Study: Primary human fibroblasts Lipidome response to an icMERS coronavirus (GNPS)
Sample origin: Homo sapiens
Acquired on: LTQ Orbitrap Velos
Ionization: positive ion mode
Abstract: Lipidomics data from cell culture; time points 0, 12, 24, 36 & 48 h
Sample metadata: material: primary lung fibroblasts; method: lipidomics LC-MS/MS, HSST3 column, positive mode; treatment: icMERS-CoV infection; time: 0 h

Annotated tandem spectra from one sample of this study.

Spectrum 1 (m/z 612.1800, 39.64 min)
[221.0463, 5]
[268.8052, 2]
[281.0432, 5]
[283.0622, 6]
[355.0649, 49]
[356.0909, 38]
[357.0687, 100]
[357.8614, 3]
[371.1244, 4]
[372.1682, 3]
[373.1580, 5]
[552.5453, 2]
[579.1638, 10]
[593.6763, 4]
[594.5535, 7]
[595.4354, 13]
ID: No annotation.

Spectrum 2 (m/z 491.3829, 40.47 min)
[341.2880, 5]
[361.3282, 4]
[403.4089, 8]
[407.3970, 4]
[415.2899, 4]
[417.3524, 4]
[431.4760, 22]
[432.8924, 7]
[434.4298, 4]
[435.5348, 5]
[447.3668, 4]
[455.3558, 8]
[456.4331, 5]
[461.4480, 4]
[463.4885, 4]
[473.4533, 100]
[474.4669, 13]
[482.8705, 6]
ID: Unknown.

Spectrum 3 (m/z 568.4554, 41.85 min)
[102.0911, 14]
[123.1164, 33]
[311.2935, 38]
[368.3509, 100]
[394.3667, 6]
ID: C33H62NO6+; most likely C33H61NO6 as [M+H]+. No structure assigned.
Peak formulas, by exact mass: 102.0911 C5H12NO+; 123.1164 C9H15+; 311.2935 C20H39O2+; 368.3509 C23H46NO2+; 394.3667 C25H48NO2+
Possible structures for C33H61NO6 [M+H]+ (probability): CCCCCCCCCCCCCCCCCC(=O)OCCN1C(C)(C)CC(OC(=O)CCC(=O)O)CC1(C)C (in silico), p=22%; none of these, p=78%

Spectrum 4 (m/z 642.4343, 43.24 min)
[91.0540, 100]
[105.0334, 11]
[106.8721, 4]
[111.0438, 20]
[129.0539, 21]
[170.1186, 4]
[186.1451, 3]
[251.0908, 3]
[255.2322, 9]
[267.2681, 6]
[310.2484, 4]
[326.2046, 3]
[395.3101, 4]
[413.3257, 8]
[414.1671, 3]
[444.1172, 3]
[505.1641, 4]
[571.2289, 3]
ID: C38H60NO7+; most likely C38H56O7 as [M+NH4]+. No structure assigned.
Peak formulas, by exact mass: 91.0540 C7H7+; 105.0334 C7H5O+; 111.0438 C6H7O2+; 129.0539 C6H9O3+; 255.2322 C16H31O2+; 267.2681 C18H35O+; 413.3257 C24H45O5+
Possible structures for C38H56O7 [M+NH4]+ (probability): CCCCCCCCCCCCCCCCCC(=O)OCC(O)C1OC(c2ccccc2)OC2COC(c3ccccc3)OC21, p=7%; CC(C)CCCCCCCCCCCCCCC(=O)OCC(O)C1OC(c2ccccc2)OC2COC(c3ccccc3)OC21, p=4%; none of these, p=89%

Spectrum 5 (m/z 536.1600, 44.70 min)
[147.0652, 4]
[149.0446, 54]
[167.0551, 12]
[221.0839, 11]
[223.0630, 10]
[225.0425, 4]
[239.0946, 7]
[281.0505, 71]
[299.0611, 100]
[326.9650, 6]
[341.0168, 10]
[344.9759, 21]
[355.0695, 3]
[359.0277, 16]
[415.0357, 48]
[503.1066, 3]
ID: No annotation.

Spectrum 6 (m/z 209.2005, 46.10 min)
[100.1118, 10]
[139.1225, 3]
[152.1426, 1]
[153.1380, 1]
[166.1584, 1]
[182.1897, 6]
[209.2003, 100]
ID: C13H25N2+; most likely C13H24N2 as [M+H]+. No structure assigned.
Peak formulas, by exact mass: 100.1118 C6H14N+; 139.1225 C8H15N2+; 152.1426 C10H18N+; 153.1380 C9H17N2+; 166.1584 C11H20N+; 182.1897 C12H24N+; 209.2003 C13H25N2+ precursor

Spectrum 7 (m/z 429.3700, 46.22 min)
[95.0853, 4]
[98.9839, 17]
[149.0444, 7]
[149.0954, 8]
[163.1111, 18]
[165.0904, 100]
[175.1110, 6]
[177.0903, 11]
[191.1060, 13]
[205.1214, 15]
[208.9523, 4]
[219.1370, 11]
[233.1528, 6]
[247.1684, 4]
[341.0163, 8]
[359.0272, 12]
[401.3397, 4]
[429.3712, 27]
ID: The ion is C29H49O2+.
Peak formulas, by exact mass: 149.0954 C10H13O+; 163.1111 C11H15O+; 165.0904 C10H13O2+; 175.1110 C12H15O+; 177.0903 C11H13O2+; 191.1060 C12H15O2+; 205.1214 C13H17O2+; 219.1370 C14H19O2+; 233.1528 C15H21O2+; 247.1684 C16H23O2+; 429.3712 C29H49O2+ precursor
Possible structures (probability): Cc1c(C)c2c(c(C)c1O)C=CC(C)(CCCC(C)CCCC(C)CCCC(C)C)O2 as [M+H]+, p=12%; Tocopherylquinone, CC1=C(C)C(=O)C(CCC(C)(O)CCCC(C)CCCC(C)CCCC(C)C)=C(C)C1=O as [M+H-H2O]+, p=9%; Cc1c(C)c2c(c(C)c1O)CCC(C)(CCCC(C)CCCC(C)CCCC(C)(C)O)O2 as [M+H-H2O]+, p=4%; 13-hydroxy-alpha-tocopherol, Cc1c(C)c2c(c(C)c1O)CCC(C)(CCCC(C)CCCC(C)CCCC(C)CO)O2 as [M+H-H2O]+, p=3%; none of these, p=72%

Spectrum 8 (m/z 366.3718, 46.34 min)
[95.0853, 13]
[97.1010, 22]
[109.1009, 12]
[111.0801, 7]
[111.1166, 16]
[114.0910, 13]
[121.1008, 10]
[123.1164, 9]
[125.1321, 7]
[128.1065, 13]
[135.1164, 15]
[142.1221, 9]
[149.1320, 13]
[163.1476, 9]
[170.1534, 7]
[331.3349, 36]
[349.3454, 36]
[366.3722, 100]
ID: C24H48NO+; most likely C24H47NO as [M+H]+. No structure assigned.
Peak formulas, by exact mass: 95.0853 C7H11+; 97.1010 C7H13+; 109.1009 C8H13+; 111.0801 C7H11O+; 111.1166 C8H15+; 114.0910 C6H12NO+; 121.1008 C9H13+; 123.1164 C9H15+; 125.1321 C9H17+; 128.1065 C7H14NO+; 135.1164 C10H15+; 142.1221 C8H16NO+; 149.1320 C11H17+; 163.1476 C12H19+; 170.1534 C10H20NO+; 331.3349 C24H43+; 349.3454 C24H45O+; 366.3722 C24H48NO+ precursor

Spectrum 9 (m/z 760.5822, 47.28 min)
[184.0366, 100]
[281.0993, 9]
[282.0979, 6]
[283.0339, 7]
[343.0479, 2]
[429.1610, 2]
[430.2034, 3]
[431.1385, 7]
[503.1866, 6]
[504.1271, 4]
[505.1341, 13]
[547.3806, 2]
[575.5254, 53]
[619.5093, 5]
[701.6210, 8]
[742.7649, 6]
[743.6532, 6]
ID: The ion is C42H83NO8P+. Likely class: Glycerophospholipids.
Peak formulas, by exact mass: 184.0366 C4H11NO5P+

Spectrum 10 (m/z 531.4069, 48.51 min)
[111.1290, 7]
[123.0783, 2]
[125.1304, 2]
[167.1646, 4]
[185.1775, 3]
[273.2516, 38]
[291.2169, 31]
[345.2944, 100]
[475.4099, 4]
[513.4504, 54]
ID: Unknown.

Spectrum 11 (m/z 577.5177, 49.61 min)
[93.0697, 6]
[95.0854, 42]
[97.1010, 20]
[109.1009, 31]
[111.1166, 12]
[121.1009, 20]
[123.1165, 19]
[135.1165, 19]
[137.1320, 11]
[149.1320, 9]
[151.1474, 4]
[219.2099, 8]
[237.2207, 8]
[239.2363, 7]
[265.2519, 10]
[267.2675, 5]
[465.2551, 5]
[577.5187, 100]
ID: The ion is C37H69O4+.
Peak formulas, by exact mass: 93.0697 C7H9+; 95.0854 C7H11+; 97.1010 C7H13+; 109.1009 C8H13+; 111.1166 C8H15+; 121.1009 C9H13+; 123.1165 C9H15+; 135.1165 C10H15+; 137.1320 C10H17+; 149.1320 C11H17+; 151.1474 C11H19+; 219.2099 C16H27+; 237.2207 C16H29O+; 239.2363 C16H31O+; 265.2519 C18H33O+; 267.2675 C18H35O+; 577.5187 C37H69O4+ precursor

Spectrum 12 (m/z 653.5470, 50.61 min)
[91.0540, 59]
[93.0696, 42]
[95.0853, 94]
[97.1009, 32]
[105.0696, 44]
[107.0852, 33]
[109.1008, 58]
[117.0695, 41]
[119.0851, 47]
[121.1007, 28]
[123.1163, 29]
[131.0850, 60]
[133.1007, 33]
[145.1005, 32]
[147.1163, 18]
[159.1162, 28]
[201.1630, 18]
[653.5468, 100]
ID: The ion is C43H73O4+.
Peak formulas, by exact mass: 91.0540 C7H7+; 93.0696 C7H9+; 95.0853 C7H11+; 97.1009 C7H13+; 105.0696 C8H9+; 107.0852 C8H11+; 109.1008 C8H13+; 117.0695 C9H9+; 119.0851 C9H11+; 121.1007 C9H13+; 123.1163 C9H15+; 131.0850 C10H11+; 133.1007 C10H13+; 145.1005 C11H13+; 147.1163 C11H15+; 159.1162 C12H15+; 201.1630 C15H21+; 653.5468 C43H73O4+ precursor

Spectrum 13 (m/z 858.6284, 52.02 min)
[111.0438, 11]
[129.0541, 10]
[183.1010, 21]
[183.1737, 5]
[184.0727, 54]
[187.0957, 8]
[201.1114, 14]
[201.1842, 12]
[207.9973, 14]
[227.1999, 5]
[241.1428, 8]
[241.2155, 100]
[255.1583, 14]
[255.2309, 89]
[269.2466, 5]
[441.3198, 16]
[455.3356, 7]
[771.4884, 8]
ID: Level 4: C51H89NO7P+.
Peak formulas, by exact mass: 111.0438 C6H7O2+; 129.0541 C6H9O3+; 183.1010 C10H15O3+; 183.1737 C12H23O+; 184.0727 C5H15NO4P+; 187.0957 C9H15O4+; 201.1114 C10H17O4+; 201.1842 C12H25O2+; 227.1999 C14H27O2+; 241.1428 C13H21O4+; 241.2155 C15H29O2+; 255.1583 C14H23O4+; 255.2309 C16H31O2+; 269.2466 C17H33O2+

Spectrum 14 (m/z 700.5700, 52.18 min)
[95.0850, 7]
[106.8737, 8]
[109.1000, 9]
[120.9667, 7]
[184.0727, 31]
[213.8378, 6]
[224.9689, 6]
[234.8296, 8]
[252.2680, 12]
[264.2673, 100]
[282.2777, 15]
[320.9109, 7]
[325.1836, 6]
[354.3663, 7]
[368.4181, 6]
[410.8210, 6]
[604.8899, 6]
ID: HexCer 18:1;O2/16:0, C40H77NO8, [M+H]+; hexosylceramide by its class-specific fragments. Double-bond positions are not determined.
Peak formulas, by exact mass: 95.0850 C7H11+; 109.1000 C8H13+; 252.2680 C17H34N+; 264.2673 C18H34N+; 282.2777 C18H36NO+; 325.1836 C14H29O8+

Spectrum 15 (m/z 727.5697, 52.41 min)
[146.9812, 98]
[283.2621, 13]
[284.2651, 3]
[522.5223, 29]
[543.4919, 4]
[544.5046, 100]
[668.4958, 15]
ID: C39H81N2NaO6P+; most likely C39H81N2O6P as [M+Na]+. No structure assigned. Likely class: Sphingolipids.
Peak formulas, by exact mass: 146.9812 C2H5NaO4P+; 283.2621 C18H35O2+; 522.5223 C34H68NO2+; 668.4958 C36H72NNaO6P+

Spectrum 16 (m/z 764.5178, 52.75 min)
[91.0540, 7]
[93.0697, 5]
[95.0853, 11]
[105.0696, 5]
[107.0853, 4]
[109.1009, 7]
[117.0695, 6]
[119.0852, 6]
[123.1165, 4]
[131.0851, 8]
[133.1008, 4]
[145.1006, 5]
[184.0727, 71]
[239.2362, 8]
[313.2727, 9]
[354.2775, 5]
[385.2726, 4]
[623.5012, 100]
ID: The ion is C43H75NO8P+.
Peak formulas, by exact mass: 91.0540 C7H7+; 93.0697 C7H9+; 95.0853 C7H11+; 105.0696 C8H9+; 109.1009 C8H13+; 117.0695 C9H9+; 119.0852 C9H11+; 131.0851 C10H11+; 145.1006 C11H13+; 184.0727 C5H15NO4P+; 239.2362 C16H31O+; 313.2727 C19H37O3+; 623.5012 C41H67O4+

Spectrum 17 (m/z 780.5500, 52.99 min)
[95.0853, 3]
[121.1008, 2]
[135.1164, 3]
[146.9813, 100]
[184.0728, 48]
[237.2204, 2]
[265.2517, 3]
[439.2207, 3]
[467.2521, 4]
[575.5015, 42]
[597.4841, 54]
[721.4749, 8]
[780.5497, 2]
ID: C42H80NNaO8P+; most likely C42H80NO8P as [M+Na]+. No structure assigned. Likely class: Glycerophospholipids.
Peak formulas, by exact mass: 146.9813 C2H5NaO4P+; 721.4749 C39H71NaO8P+; 780.5497 C42H80NNaO8P+ precursor

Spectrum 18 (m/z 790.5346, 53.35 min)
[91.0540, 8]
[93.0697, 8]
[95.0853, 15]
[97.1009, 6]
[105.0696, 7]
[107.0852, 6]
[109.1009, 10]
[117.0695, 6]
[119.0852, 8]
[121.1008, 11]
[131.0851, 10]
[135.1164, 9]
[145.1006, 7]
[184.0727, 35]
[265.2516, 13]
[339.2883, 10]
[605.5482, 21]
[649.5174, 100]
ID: The ion is C45H77NO8P+. Likely class: Glycerophospholipids.
Peak formulas, by exact mass: 91.0540 C7H7+; 93.0697 C7H9+; 95.0853 C7H11+; 97.1009 C7H13+; 105.0696 C8H9+; 107.0852 C8H11+; 109.1009 C8H13+; 117.0695 C9H9+; 119.0852 C9H11+; 121.1008 C9H13+; 131.0851 C10H11+; 135.1164 C10H15+; 145.1006 C11H13+; 184.0727 C5H15NO4P+; 265.2516 C18H33O+; 339.2883 C21H39O3+; 605.5482 C39H73O4+; 649.5174 C43H69O4+

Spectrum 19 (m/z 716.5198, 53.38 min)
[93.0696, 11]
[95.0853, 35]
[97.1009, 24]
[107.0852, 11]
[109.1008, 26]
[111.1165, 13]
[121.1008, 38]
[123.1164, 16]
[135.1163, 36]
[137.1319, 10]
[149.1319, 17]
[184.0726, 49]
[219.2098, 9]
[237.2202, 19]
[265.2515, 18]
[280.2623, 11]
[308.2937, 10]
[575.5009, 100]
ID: The ion is C39H75NO8P+.
Peak formulas, by exact mass: 93.0696 C7H9+; 95.0853 C7H11+; 97.1009 C7H13+; 107.0852 C8H11+; 109.1008 C8H13+; 111.1165 C8H15+; 121.1008 C9H13+; 123.1164 C9H15+; 135.1163 C10H15+; 137.1319 C10H17+; 149.1319 C11H17+; 184.0726 C5H15NO4P+; 219.2098 C16H27+; 237.2202 C16H29O+; 265.2515 C18H33O+; 280.2623 C18H34NO+; 308.2937 C20H38NO+; 575.5009 C37H67O4+

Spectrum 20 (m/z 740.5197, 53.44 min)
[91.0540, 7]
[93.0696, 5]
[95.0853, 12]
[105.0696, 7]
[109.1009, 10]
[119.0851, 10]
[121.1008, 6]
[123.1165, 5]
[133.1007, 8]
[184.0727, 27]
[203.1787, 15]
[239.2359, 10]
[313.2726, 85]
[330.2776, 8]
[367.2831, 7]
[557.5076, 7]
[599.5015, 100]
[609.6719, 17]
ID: The ion is C41H75NO8P+.
Peak formulas, by exact mass: 91.0540 C7H7+; 93.0696 C7H9+; 95.0853 C7H11+; 105.0696 C8H9+; 109.1009 C8H13+; 119.0851 C9H11+; 121.1008 C9H13+; 123.1165 C9H15+; 133.1007 C10H13+; 184.0727 C5H15NO4P+; 203.1787 C15H23+; 239.2359 C16H31O+; 313.2726 C19H37O3+; 330.2776 C22H36NO+; 367.2831 C22H39O4+; 599.5015 C39H67O4+

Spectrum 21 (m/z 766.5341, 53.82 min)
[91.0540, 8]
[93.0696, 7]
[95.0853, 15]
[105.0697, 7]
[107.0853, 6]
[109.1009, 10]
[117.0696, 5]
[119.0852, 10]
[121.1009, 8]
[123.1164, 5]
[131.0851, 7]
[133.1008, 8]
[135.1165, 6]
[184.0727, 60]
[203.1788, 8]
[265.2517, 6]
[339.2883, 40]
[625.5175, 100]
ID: The ion is C43H77NO8P+.
Peak formulas, by exact mass: 91.0540 C7H7+; 93.0696 C7H9+; 95.0853 C7H11+; 105.0697 C8H9+; 107.0853 C8H11+; 109.1009 C8H13+; 117.0696 C9H9+; 119.0852 C9H11+; 121.1009 C9H13+; 123.1164 C9H15+; 131.0851 C10H11+; 133.1008 C10H13+; 135.1165 C10H15+; 184.0727 C5H15NO4P+; 203.1788 C15H23+; 265.2517 C18H33O+; 339.2883 C21H39O3+; 625.5175 C41H69O4+

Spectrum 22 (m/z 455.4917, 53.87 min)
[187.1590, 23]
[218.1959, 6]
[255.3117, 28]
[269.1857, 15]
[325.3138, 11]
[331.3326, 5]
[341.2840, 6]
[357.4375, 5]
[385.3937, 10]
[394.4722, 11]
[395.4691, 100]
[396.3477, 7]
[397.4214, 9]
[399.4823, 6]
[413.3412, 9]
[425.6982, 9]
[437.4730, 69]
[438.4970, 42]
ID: No annotation.

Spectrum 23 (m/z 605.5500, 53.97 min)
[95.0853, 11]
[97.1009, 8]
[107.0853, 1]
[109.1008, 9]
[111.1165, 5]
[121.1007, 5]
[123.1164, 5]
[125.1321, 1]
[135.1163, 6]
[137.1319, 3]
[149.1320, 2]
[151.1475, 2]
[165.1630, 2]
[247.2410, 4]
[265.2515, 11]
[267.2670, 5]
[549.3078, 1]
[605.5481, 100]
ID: The ion is C39H73O4+. Likely class: Glycerolipids.
Peak formulas, by exact mass: 95.0853 C7H11+; 97.1009 C7H13+; 107.0853 C8H11+; 109.1008 C8H13+; 111.1165 C8H15+; 121.1007 C9H13+; 123.1164 C9H15+; 125.1321 C9H17+; 135.1163 C10H15+; 137.1319 C10H17+; 149.1320 C11H17+; 151.1475 C11H19+; 165.1630 C12H21+; 247.2410 C18H31+; 265.2515 C18H33O+; 267.2670 C18H35O+; 605.5481 C39H73O4+ precursor

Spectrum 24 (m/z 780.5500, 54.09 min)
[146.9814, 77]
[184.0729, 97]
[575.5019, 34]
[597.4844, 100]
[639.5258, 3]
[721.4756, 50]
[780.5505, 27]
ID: The ion is C42H80NNaO8P+. Likely class: Glycerophospholipids.
Peak formulas, by exact mass: 146.9814 C2H5NaO4P+; 721.4756 C39H71NaO8P+; 780.5505 C42H80NNaO8P+ precursor

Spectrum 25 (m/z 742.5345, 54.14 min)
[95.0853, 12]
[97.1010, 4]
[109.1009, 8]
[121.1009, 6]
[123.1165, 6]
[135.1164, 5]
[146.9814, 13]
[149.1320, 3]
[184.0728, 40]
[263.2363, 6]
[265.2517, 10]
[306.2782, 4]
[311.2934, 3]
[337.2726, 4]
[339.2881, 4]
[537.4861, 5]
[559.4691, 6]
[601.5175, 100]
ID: The ion is C41H77NO8P+.
Peak formulas, by exact mass: 95.0853 C7H11+; 109.1009 C8H13+; 121.1009 C9H13+; 123.1165 C9H15+; 135.1164 C10H15+; 184.0728 C5H15NO4P+; 263.2363 C18H31O+; 265.2517 C18H33O+; 537.4861 C34H65O4+; 559.4691 C36H63O4+; 601.5175 C39H69O4+

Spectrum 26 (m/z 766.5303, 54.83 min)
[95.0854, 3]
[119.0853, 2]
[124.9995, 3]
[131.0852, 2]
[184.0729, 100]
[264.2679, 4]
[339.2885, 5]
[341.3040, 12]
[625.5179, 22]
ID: The ion is C43H77NO8P+. Likely class: Glycerophospholipids.
Peak formulas, by exact mass: 184.0729 C5H15NO4P+; 264.2679 C18H34N+; 339.2885 C21H39O3+; 341.3040 C21H41O3+; 625.5179 C41H69O4+

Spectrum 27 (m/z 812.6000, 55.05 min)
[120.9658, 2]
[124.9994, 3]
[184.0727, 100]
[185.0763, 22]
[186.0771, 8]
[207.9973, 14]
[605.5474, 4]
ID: Unknown.

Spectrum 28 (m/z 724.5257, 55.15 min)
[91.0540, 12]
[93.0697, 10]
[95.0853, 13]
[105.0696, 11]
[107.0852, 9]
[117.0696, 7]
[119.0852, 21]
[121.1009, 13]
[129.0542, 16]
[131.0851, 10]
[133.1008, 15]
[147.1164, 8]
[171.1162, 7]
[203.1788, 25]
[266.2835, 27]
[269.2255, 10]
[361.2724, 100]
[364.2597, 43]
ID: The ion is C41H75NO7P+. Likely class: Glycerophospholipids.
Peak formulas, by exact mass: 91.0540 C7H7+; 93.0697 C7H9+; 95.0853 C7H11+; 105.0696 C8H9+; 107.0852 C8H11+; 117.0696 C9H9+; 119.0852 C9H11+; 121.1009 C9H13+; 129.0542 C6H9O3+; 131.0851 C10H11+; 133.1008 C10H13+; 147.1164 C11H15+; 171.1162 C13H15+; 203.1788 C15H23+; 266.2835 C18H36N+; 269.2255 C20H29+; 361.2724 C23H37O3+; 364.2597 C18H39NO4P+

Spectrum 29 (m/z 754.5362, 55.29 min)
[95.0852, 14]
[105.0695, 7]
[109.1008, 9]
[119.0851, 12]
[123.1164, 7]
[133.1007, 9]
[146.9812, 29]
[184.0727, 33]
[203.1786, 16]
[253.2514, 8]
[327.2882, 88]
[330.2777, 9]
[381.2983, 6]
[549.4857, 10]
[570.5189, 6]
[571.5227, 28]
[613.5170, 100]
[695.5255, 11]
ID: The ion is C42H77NO8P+.
Peak formulas, by exact mass: 95.0852 C7H11+; 105.0695 C8H9+; 109.1008 C8H13+; 119.0851 C9H11+; 123.1164 C9H15+; 133.1007 C10H13+; 184.0727 C5H15NO4P+; 203.1786 C15H23+; 253.2514 C17H33O+; 327.2882 C20H39O3+; 330.2777 C22H36NO+; 381.2983 C23H41O4+; 549.4857 C35H65O4+; 613.5170 C40H69O4+; 695.5255 C40H74NO6P+•
